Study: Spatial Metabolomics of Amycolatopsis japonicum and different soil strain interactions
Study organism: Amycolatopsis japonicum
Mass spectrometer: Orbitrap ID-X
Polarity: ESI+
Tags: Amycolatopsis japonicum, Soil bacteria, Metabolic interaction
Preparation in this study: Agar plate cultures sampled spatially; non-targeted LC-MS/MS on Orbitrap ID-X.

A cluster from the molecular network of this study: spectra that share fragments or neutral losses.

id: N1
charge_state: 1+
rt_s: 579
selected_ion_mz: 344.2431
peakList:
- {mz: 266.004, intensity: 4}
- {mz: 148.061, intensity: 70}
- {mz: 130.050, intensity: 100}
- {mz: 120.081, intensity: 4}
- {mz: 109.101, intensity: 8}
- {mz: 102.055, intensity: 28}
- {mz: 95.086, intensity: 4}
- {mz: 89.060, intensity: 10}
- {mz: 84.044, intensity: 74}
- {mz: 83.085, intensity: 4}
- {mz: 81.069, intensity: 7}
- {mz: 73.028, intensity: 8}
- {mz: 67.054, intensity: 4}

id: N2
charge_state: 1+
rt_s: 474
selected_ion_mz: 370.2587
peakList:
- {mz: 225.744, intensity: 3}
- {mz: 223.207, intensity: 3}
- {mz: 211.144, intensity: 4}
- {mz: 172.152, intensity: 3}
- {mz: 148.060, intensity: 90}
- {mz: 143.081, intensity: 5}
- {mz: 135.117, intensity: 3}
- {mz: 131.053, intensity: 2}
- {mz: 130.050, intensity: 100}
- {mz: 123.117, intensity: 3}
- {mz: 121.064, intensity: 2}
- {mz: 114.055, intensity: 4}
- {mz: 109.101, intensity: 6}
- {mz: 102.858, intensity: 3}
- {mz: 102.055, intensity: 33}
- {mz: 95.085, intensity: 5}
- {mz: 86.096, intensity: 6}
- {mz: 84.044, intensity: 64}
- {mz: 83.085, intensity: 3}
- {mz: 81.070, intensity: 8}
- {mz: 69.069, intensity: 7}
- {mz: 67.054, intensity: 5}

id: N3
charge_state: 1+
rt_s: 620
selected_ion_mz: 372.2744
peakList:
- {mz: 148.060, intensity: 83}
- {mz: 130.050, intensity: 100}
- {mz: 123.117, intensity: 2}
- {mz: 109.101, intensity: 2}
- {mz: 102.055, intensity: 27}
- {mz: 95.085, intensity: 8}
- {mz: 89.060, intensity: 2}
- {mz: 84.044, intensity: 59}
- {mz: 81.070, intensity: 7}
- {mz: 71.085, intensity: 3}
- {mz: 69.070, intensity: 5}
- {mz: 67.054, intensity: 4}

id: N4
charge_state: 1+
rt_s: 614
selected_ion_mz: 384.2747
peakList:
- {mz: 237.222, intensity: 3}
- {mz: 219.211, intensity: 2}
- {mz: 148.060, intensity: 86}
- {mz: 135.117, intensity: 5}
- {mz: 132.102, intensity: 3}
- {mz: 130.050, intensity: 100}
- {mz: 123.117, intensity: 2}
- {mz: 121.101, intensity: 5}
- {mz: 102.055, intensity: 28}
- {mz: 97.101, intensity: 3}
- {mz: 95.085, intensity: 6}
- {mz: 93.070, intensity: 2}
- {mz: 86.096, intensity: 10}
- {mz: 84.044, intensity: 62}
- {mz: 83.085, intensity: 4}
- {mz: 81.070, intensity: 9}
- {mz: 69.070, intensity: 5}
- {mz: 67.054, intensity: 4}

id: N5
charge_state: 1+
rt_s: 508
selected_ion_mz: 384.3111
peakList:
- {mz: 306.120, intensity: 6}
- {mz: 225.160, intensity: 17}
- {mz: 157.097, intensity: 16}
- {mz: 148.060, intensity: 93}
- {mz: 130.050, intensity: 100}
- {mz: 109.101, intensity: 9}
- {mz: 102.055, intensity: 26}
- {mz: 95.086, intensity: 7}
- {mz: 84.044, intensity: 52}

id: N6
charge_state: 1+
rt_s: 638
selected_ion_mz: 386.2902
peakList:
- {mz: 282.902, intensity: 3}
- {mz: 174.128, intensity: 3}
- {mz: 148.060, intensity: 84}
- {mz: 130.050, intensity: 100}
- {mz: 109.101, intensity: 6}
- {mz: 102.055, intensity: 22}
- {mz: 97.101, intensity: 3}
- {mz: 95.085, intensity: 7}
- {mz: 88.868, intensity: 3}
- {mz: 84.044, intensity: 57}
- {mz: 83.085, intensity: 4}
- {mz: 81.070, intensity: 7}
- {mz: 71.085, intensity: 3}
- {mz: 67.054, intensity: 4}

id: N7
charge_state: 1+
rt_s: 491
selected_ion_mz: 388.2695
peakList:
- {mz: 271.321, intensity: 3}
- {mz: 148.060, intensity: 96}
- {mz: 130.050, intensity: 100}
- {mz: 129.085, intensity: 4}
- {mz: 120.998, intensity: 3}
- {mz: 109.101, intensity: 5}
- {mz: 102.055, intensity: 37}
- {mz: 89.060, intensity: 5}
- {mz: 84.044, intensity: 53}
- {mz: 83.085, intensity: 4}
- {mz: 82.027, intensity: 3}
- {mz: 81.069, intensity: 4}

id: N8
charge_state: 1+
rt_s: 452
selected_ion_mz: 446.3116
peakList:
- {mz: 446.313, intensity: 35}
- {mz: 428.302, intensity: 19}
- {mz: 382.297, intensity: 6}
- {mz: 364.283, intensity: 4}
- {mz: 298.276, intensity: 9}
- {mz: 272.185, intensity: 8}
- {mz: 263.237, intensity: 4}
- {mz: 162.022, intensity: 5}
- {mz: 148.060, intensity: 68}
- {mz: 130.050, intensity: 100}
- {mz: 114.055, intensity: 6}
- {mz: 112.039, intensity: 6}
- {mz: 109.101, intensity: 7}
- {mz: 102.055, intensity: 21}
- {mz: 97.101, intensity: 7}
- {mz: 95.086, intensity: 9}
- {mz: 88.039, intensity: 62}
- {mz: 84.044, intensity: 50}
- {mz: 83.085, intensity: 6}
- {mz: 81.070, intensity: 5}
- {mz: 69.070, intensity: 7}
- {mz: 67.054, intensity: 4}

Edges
N3 to N6: +14.016, +CH2
N4 to N6: +2.015, +H2
N6 to N7: +1.979, +O -CH2
N5 to N6: +1.979, +O -CH2
N6 to N8: +60.021, +C2H4O2
N1 to N3: +28.031, +C2H4
N2 to N3: +2.016, +H2

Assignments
N6: C21H39NO5, [M+H]+, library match (level 2). SMILES CCCCCCCCCCCCCCCC(=O)NC(CCC(=O)O)C(=O)O Branching and double-bond position are not determined by this spectrum.
N3: Main product ions: 148.060 C5H10NO4+, 130.050 C5H8NO3+, 84.044 C4H6NO+. C20H38NO5+; most likely C20H37NO5 as [M+H]+. No structure assigned. Class: Carboxylic acids and derivatives.
N4: [M+H]+ of FA 16:1 amide of glutamic acid, C21H37NO5; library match, given at the level the spectrum supports.
N7: Peaks explained: 148.060 C5H10NO4+, 130.050 C5H8NO3+, 84.044 C4H6NO+. C20H38NO6+; most likely C20H37NO6 as [M+H]+. No structure assigned.
N5: Composition C22H42NO4+; not identified further.
N8: C23H44NO7+; most likely C23H43NO7 as [M+H]+. No structure assigned.
N1: C18H34NO5+; most likely C18H33NO5 as [M+H]+. No structure assigned.
N2: C20H36NO5+; most likely C20H35NO5 as [M+H]+. No structure assigned.
